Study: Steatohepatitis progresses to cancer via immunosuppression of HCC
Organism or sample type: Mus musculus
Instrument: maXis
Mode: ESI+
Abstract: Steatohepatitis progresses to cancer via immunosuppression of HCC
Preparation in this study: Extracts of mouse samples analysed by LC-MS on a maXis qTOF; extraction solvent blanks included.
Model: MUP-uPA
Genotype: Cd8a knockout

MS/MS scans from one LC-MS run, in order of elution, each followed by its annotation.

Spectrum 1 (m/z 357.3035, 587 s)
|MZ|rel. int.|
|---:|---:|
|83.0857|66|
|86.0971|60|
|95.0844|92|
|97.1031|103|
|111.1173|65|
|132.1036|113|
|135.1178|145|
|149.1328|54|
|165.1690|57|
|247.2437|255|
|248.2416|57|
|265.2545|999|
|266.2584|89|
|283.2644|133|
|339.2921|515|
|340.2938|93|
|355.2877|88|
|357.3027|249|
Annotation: C21H41O4+; most likely C21H40O4 as [M+H]+. No structure assigned. (p = 0.97).
Fragment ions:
- 357.3027: C21H41O4+ (precursor)
- 339.2921: C21H39O3+
- 283.2644: C18H35O2+
- 265.2545: C18H33O+
- 247.2437: C18H31+
- 149.1328: C11H17+
- 135.1178: C10H15+
- 111.1173: C8H15+
- 97.1031: C7H13+
- 95.0844: C7H11+
- 83.0857: C6H11+

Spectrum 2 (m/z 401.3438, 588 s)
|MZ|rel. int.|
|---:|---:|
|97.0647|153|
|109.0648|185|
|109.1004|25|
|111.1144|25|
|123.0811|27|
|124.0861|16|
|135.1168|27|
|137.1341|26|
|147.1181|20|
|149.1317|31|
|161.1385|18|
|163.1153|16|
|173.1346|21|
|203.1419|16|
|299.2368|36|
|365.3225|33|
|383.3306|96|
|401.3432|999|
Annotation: C27H45O2+; most likely C27H44O2 as [M+H]+. No structure assigned. Likely class: Steroids and steroid derivatives. (p = 0.98).
Fragment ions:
- 401.3432: C27H45O2+ (precursor)
- 383.3306: C27H43O+
- 365.3225: C27H41+
- 299.2368: C21H31O+
- 173.1346: C13H17+
- 147.1181: C11H15+
- 137.1341: C10H17+
- 135.1168: C10H15+
- 123.0811: C8H11O+
- 109.1004: C8H13+
- 109.0648: C7H9O+
- 97.0647: C6H9O+
Chance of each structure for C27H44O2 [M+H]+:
- 33% CC(C)CC(O)CC(C)C1CCC2C3CCC4=CC(=O)CCC4(C)C3CCC12C
- 9% 3-oxocholest-4-en-26-ol, CC(CO)CCCC(C)C1CCC2C3CCC4=CC(=O)CCC4(C)C3CCC12C
- 6% CC(C)CCCC(C)C1(O)CCC2C3CCC4=CC(=O)CCC4(C)C3CCC21C
- 3% CC(C)C(O)CCC(C)C1CCC2C3CC=C4CC(=O)CCC4(C)C3CCC12C (in silico)
- 49% none of these

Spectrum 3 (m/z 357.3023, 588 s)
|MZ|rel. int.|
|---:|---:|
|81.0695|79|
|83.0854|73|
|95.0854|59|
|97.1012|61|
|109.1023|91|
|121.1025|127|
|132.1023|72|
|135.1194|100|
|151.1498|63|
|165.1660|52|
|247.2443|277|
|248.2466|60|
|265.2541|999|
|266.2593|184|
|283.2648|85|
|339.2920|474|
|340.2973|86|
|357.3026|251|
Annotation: Level 3: C21H40O4 | [M+H]+ | MG 18:1 or isomer. (monoacylglycerol).
Fragment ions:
- 357.3026: C21H41O4+ (precursor)
- 339.2920: C21H39O3+
- 283.2648: C18H35O2+
- 265.2541: C18H33O+
- 247.2443: C18H31+
- 165.1660: C12H21+
- 151.1498: C11H19+
- 135.1194: C10H15+
- 121.1025: C9H13+
- 109.1023: C8H13+
- 97.1012: C7H13+
- 95.0854: C7H11+
- 83.0854: C6H11+
- 81.0695: C6H9+

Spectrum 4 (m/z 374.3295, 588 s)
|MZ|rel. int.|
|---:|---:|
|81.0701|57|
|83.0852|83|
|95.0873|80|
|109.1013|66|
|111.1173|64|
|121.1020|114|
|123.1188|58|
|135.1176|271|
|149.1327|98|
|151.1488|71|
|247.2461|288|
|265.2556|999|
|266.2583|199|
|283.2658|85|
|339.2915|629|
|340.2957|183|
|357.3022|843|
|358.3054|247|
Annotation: Lipid MG 18:1 (C21H40O4, [M+NH4]+); chains and positions are not fixed. (p = 0.92).
Fragment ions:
- 357.3022: C21H41O4+
- 339.2915: C21H39O3+
- 283.2658: C18H35O2+
- 265.2556: C18H33O+
- 247.2461: C18H31+
- 151.1488: C11H19+
- 149.1327: C11H17+
- 135.1176: C10H15+
- 123.1188: C9H15+
- 121.1020: C9H13+
- 111.1173: C8H15+
- 109.1013: C8H13+
- 95.0873: C7H11+
- 83.0852: C6H11+
- 81.0701: C6H9+

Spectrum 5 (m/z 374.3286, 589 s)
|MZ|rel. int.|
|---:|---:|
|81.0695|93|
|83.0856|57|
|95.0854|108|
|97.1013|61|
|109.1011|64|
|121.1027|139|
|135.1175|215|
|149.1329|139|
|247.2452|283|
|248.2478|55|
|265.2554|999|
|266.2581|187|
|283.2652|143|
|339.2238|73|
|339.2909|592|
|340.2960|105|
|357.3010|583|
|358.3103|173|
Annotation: Lipid MG 18:1 (C21H40O4, [M+NH4]+); chains and positions are not fixed. (p = 0.93).
Fragment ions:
- 357.3010: C21H41O4+
- 339.2909: C21H39O3+
- 283.2652: C18H35O2+
- 265.2554: C18H33O+
- 247.2452: C18H31+
- 149.1329: C11H17+
- 135.1175: C10H15+
- 121.1027: C9H13+
- 109.1011: C8H13+
- 97.1013: C7H13+
- 95.0854: C7H11+
- 83.0856: C6H11+
- 81.0695: C6H9+

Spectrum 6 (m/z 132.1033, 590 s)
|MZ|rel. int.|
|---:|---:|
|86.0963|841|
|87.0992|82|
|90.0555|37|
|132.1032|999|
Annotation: C6H14NO2+; most likely C6H13NO2 as [M+H]+. No structure assigned. Likely class: Carboxylic acids and derivatives. (p = 0.99).
Fragment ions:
- 132.1032: C6H14NO2+ (precursor)
- 90.0555: C3H8NO2+
- 86.0963: C5H12N+
Chance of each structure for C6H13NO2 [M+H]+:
- 7% 2-(propylamino)propanoic acid, CCCNC(C)C(=O)O
- 7% Leucine, CC(C)CC(N)C(=O)O
- 86% none of these

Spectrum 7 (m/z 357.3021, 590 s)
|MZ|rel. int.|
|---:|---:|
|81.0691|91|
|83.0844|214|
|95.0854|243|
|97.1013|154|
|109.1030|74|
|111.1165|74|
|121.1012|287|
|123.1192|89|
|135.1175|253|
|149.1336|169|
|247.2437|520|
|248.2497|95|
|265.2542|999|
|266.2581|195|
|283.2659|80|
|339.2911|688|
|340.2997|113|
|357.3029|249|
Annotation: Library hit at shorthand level: MG 18:1 | C21H40O4 | [M+H]+. Compound class: monoacylglycerol. May be an in-source fragment of 4.
Fragment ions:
- 339.2911: C21H39O3+
- 283.2659: C18H35O2+
- 265.2542: C18H33O+
- 247.2437: C18H31+
- 149.1336: C11H17+
- 135.1175: C10H15+
- 123.1192: C9H15+
- 121.1012: C9H13+
- 111.1165: C8H15+
- 109.1030: C8H13+
- 97.1013: C7H13+
- 95.0854: C7H11+
- 83.0844: C6H11+
- 81.0691: C6H9+

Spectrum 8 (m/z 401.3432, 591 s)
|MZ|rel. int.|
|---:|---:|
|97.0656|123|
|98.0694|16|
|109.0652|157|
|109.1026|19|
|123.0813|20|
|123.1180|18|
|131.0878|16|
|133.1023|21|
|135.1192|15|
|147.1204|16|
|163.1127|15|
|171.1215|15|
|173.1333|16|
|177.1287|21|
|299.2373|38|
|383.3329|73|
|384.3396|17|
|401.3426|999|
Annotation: The ion is C27H45O2+. Likely class: Steroids and steroid derivatives. (p = 0.99).
Fragment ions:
- 401.3426: C27H45O2+ (precursor)
- 383.3329: C27H43O+
- 299.2373: C21H31O+
- 177.1287: C12H17O+
- 173.1333: C13H17+
- 163.1127: C11H15O+
- 135.1192: C10H15+
- 133.1023: C10H13+
- 131.0878: C10H11+
- 123.1180: C9H15+
- 123.0813: C8H11O+
- 109.1026: C8H13+
- 109.0652: C7H9O+
- 97.0656: C6H9O+

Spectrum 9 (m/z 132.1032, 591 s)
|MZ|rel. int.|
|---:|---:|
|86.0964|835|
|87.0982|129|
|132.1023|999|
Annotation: C6H14NO2+; most likely C6H13NO2 as [M+H]+. No structure assigned. Likely class: Carboxylic acids and derivatives. (p = 0.93).
Fragment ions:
- 132.1023: C6H14NO2+ (precursor)
- 86.0964: C5H12N+
Chance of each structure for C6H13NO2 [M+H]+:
- 30% Isoleucine, CCC(C)C(N)C(=O)O
- 5% Leucine, CC(C)CC(N)C(=O)O
- 65% none of these

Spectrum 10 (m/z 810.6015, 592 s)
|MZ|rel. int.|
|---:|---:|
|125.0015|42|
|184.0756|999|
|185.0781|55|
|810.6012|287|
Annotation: phosphatidylcholine; PC 38:4; C46H84NO8P; [M+H]+. Only the total of carbons and double bonds is known.
Fragment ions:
- 810.6012: C46H85NO8P+ (precursor)
- 125.0015: C2H6O4P+

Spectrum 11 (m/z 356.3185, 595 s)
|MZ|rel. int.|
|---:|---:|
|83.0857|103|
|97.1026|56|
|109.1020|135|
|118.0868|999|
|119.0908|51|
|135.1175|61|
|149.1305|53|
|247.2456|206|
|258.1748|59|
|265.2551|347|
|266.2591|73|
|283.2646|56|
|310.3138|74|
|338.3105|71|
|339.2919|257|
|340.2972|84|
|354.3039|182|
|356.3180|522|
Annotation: The ion is C21H42NO3+. (p = 1.00).
Fragment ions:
- 356.3180: C21H42NO3+ (precursor)
- 339.2919: C21H39O3+
- 338.3105: C21H40NO2+
- 310.3138: C20H40NO+
- 283.2646: C18H35O2+
- 265.2551: C18H33O+
- 247.2456: C18H31+
- 135.1175: C10H15+
- 118.0868: C5H12NO2+
- 109.1020: C8H13+
- 97.1026: C7H13+
- 83.0857: C6H11+

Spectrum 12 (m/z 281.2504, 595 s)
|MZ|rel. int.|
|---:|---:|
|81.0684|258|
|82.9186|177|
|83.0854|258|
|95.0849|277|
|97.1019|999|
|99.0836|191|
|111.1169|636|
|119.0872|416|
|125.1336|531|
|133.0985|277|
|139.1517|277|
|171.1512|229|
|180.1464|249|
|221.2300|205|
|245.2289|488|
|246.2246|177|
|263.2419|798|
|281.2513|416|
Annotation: The ion is C18H33O2+. (p = 0.98).
Fragment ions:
- 281.2513: C18H33O2+ (precursor)
- 263.2419: C18H31O+
- 245.2289: C18H29+
- 221.2300: C16H29+
- 125.1336: C9H17+
- 119.0872: C9H11+
- 111.1169: C8H15+
- 97.1019: C7H13+
- 95.0849: C7H11+
- 83.0854: C6H11+

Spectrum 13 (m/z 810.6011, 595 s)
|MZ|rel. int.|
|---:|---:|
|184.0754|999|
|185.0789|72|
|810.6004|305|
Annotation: phosphatidylcholine; PC 38:4; C46H84NO8P; [M+H]+.

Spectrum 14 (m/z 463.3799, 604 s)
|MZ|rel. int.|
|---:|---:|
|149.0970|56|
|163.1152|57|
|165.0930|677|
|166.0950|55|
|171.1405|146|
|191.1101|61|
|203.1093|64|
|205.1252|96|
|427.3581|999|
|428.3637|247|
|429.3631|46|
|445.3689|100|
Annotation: The ion is C29H51O4+. Likely class: Prenol lipids. (p = 1.00).
Fragment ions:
- 445.3689: C29H49O3+
- 427.3581: C29H47O2+
- 205.1252: C13H17O2+
- 203.1093: C13H15O2+
- 191.1101: C12H15O2+
- 171.1405: C10H19O2+
- 165.0930: C10H13O2+
- 149.0970: C10H13O+

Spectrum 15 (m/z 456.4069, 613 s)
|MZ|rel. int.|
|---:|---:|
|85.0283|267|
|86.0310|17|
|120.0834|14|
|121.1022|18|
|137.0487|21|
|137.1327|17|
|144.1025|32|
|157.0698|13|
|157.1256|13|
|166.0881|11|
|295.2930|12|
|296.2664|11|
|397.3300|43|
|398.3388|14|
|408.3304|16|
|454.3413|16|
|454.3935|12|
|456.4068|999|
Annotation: acylcarnitine; CAR 20:0; C27H53NO4; [M+H]+. The spectrum gives chain length, not branching or attachment site.
Fragment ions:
- 456.4068: C27H54NO4+ (precursor)
- 397.3300: C24H45O4+
- 166.0881: C9H12NO2+
- 144.1025: C7H14NO2+
- 137.1327: C10H17+
- 121.1022: C9H13+
- 120.0834: C8H10N+
- 85.0283: C4H5O2+

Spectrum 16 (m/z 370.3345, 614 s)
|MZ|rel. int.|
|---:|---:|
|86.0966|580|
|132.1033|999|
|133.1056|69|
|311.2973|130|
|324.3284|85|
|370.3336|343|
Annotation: C22H43NO3, seen as [M+H]+. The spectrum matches Leu-C16:0, CCCCCCCCCCCCCCCC(=O)NC(CC(C)C)C(=O)O (MSI level 2). The spectrum does not place double bonds or branches.
Fragment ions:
- 370.3336: C22H44NO3+ (precursor)
- 324.3284: C21H42NO+
- 132.1033: C6H14NO2+
- 86.0966: C5H12N+

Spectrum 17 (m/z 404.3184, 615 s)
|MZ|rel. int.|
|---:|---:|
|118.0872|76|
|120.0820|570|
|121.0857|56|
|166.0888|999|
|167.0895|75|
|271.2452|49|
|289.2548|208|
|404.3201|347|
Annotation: C25H41NO3, [M+H]+: Phe-C16:0 or an isomer (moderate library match). CCCCCCCCCCCCCCCC(=O)NC(Cc1ccccc1)C(=O)O The isomer FA 16:0 amide of phenylalanine fits about as well.
Fragment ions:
- 404.3201: C25H42NO3+ (precursor)
- 166.0888: C9H12NO2+
- 120.0820: C8H10N+

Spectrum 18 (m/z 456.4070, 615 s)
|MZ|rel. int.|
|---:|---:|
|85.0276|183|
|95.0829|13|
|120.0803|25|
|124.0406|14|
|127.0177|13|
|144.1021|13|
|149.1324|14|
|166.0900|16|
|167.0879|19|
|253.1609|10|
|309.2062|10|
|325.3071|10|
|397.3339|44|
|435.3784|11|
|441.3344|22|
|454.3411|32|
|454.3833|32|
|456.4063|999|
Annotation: Fragments are those of a acylcarnitine. Mass fits CAR 20:0, C27H53NO4, as [M+H]+. The spectrum gives chain length, not branching or attachment site.
Fragment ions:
- 456.4063: C27H54NO4+ (precursor)
- 397.3339: C24H45O4+
- 149.1324: C11H17+
- 144.1021: C7H14NO2+
- 124.0406: C6H6NO2+
- 120.0803: C8H10N+
- 85.0276: C4H5O2+

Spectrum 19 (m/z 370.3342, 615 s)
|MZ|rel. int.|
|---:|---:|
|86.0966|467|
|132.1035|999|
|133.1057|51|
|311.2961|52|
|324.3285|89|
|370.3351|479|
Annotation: Leu-C16:0, C22H43NO3, [M+H]+, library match (level 2). SMILES CCCCCCCCCCCCCCCC(=O)NC(CC(C)C)C(=O)O The spectrum does not place double bonds or branches.
Fragment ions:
- 370.3351: C22H44NO3+ (precursor)
- 324.3285: C21H42NO+
- 132.1035: C6H14NO2+
- 86.0966: C5H12N+

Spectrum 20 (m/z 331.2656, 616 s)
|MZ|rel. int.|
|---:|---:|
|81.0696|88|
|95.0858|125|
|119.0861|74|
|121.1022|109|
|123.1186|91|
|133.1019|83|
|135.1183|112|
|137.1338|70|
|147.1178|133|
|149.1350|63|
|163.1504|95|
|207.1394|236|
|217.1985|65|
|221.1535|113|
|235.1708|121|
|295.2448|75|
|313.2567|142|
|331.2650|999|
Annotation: The ion is C22H35O2+. (p = 1.00).
Fragment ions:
- 331.2650: C22H35O2+ (precursor)
- 313.2567: C22H33O+
- 295.2448: C22H31+
- 235.1708: C15H23O2+
- 221.1535: C14H21O2+
- 217.1985: C16H25+
- 207.1394: C13H19O2+
- 163.1504: C12H19+
- 149.1350: C11H17+
- 147.1178: C11H15+
- 137.1338: C10H17+
- 135.1183: C10H15+
- 133.1019: C10H13+
- 123.1186: C9H15+
- 121.1022: C9H13+
- 119.0861: C9H11+
- 95.0858: C7H11+
- 81.0696: C6H9+

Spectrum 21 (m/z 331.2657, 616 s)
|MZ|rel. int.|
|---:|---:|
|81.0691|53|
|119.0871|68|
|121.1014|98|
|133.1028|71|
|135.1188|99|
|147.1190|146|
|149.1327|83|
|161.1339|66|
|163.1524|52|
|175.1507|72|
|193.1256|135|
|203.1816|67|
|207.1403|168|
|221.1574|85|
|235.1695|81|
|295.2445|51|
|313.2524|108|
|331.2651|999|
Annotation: The ion is C22H35O2+. (p = 1.00).
Fragment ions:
- 331.2651: C22H35O2+ (precursor)
- 313.2524: C22H33O+
- 295.2445: C22H31+
- 235.1695: C15H23O2+
- 221.1574: C14H21O2+
- 207.1403: C13H19O2+
- 203.1816: C15H23+
- 193.1256: C12H17O2+
- 175.1507: C13H19+
- 161.1339: C12H17+
- 149.1327: C11H17+
- 147.1190: C11H15+
- 135.1188: C10H15+
- 133.1028: C10H13+
- 121.1014: C9H13+
- 119.0871: C9H11+
- 81.0691: C6H9+

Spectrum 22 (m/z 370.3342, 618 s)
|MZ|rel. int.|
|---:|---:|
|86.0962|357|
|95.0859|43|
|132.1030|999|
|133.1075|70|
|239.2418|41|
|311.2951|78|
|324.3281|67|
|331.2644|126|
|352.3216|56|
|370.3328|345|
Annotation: C22H44NO3+; most likely C22H43NO3 as [M+H]+. No structure assigned. Likely class: Carboxylic acids and derivatives. (p = 0.94).
Fragment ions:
- 370.3328: C22H44NO3+ (precursor)
- 352.3216: C22H42NO2+
- 324.3281: C21H42NO+
- 311.2951: C20H39O2+
- 132.1030: C6H14NO2+
- 95.0859: C7H11+
- 86.0962: C5H12N+
Chance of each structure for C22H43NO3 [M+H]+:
- 38% Leu-C16:0, CCCCCCCCCCCCCCCC(=O)NC(CC(C)C)C(=O)O
- 15% N-Palmitoyl isoleucine, CCCCCCCCCCCCCCCC(=O)NC(C(=O)O)C(C)CC
- 47% none of these

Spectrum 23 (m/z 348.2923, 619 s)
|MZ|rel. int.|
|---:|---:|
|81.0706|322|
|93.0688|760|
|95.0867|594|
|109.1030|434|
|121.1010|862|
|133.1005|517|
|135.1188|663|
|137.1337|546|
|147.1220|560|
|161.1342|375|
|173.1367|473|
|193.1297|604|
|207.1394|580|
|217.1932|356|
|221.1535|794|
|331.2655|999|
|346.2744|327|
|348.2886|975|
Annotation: The ion is C22H38NO2+. (p = 0.91).
Fragment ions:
- 348.2886: C22H38NO2+ (precursor)
- 331.2655: C22H35O2+
- 221.1535: C14H21O2+
- 207.1394: C13H19O2+
- 161.1342: C12H17+
- 137.1337: C10H17+
- 135.1188: C10H15+
- 133.1005: C10H13+
- 121.1010: C9H13+
- 109.1030: C8H13+
- 95.0867: C7H11+
- 93.0688: C7H9+
- 81.0706: C6H9+

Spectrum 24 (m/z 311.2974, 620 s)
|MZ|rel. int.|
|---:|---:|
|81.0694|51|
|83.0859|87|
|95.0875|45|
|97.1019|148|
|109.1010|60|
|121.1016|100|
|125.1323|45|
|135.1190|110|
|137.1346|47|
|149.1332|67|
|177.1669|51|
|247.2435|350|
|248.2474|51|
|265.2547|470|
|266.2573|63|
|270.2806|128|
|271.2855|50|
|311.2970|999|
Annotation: C20H39O2+; most likely C20H38O2 as [M+H]+. No structure assigned. Likely class: Fatty Acyls. (p = 0.96).
Fragment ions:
- 311.2970: C20H39O2+ (precursor)
- 265.2547: C18H33O+
- 247.2435: C18H31+
- 149.1332: C11H17+
- 137.1346: C10H17+
- 135.1190: C10H15+
- 125.1323: C9H17+
- 121.1016: C9H13+
- 109.1010: C8H13+
- 97.1019: C7H13+
- 95.0875: C7H11+
- 83.0859: C6H11+
- 81.0694: C6H9+

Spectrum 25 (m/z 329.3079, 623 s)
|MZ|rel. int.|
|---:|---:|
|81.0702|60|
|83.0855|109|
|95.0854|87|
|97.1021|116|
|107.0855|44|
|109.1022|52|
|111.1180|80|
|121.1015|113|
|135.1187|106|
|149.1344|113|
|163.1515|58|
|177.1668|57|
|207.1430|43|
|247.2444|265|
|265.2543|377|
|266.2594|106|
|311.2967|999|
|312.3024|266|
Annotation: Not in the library, but it fragments like Methyl 12-hydroxyoctadecanoate (CCCCCCC(O)CCCCCCCCCCC(=O)OC) offset by +14.0157 = +CH2. 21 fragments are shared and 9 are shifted. Ion C20H41O3+, neutral C20H40O3. Most simply one more CH2 (methylated form or homolog), position undetermined. The formula is firmer than the structure.
Fragment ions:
- 311.2967: C20H39O2+
- 265.2543: C18H33O+
- 247.2444: C18H31+
- 177.1668: C13H21+
- 149.1344: C11H17+
- 135.1187: C10H15+
- 121.1015: C9H13+
- 111.1180: C8H15+
- 109.1022: C8H13+
- 107.0855: C8H11+
- 97.1021: C7H13+
- 95.0854: C7H11+
- 83.0855: C6H11+
- 81.0702: C6H9+

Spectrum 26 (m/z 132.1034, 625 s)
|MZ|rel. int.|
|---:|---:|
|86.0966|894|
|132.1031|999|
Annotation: The ion is C6H14NO2+. Likely class: Carboxylic acids and derivatives. May be an in-source fragment. (p = 0.92).
Fragment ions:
- 132.1031: C6H14NO2+ (precursor)
- 86.0966: C5H12N+

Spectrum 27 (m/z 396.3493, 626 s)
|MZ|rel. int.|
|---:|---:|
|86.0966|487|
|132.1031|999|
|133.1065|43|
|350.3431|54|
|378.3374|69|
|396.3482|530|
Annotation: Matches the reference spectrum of FA 18:1 amide of leucine: C24H45NO3, ion [M+H]+.
Fragment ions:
- 396.3482: C24H46NO3+ (precursor)
- 350.3431: C23H44NO+
- 132.1031: C6H14NO2+
- 86.0966: C5H12N+

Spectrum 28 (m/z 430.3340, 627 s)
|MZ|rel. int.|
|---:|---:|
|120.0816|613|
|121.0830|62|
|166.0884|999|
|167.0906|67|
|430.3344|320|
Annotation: C27H44NO3+; most likely C27H43NO3 as [M+H]+. No structure assigned. Likely class: Carboxylic acids and derivatives. (p = 0.98).
Fragment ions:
- 430.3344: C27H44NO3+ (precursor)
- 166.0884: C9H12NO2+
- 120.0816: C8H10N+

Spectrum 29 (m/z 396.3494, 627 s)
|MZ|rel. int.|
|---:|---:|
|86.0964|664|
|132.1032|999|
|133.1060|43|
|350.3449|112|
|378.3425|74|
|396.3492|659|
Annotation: C24H45NO3, seen as [M+H]+: FA 18:1 amide of leucine. The chain is known only by its carbons and double bonds.
Fragment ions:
- 396.3492: C24H46NO3+ (precursor)
- 378.3425: C24H44NO2+
- 350.3449: C23H44NO+
- 132.1032: C6H14NO2+
- 86.0964: C5H12N+
